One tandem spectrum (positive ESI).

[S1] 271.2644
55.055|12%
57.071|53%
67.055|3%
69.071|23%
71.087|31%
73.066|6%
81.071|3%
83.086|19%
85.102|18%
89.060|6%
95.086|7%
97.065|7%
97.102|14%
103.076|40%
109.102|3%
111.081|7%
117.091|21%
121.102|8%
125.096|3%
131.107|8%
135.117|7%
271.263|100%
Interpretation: C17H35O2+; most likely C17H34O2 as [M+H]+. No structure assigned. Likely class: Fatty Acyls. Confidence 0.99. tR 25.2 min.
Candidates for C17H34O2 [M+H]+, with the chance of each: Methyl hexadecanoate, CCCCCCCCCCCCCCCC(=O)OC, p=38%; none of these, p=62%
Assigned peaks: 55.055: C4H7+; 57.071: C4H9+; 67.055: C5H7+; 69.071: C5H9+; 71.087: C5H11+; 73.066: C4H9O+; 81.071: C6H9+; 83.086: C6H11+; 85.102: C6H13+; 95.086: C7H11+; 97.065: C6H9O+; 97.102: C7H13+; 103.076: C5H11O2+; 109.102: C8H13+; 111.081: C7H11O+; 117.091: C6H13O2+; 121.102: C9H13+; 125.096: C8H13O+; 131.107: C7H15O2+; 135.117: C10H15+; 271.263: C17H35O2+ precursor

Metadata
Species: Streptomyces coelicolor
Acquired on: Diones UltiMate 3000
Preparation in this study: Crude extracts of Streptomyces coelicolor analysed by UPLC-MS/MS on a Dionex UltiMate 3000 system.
Data set: Streptomyces data August 2019
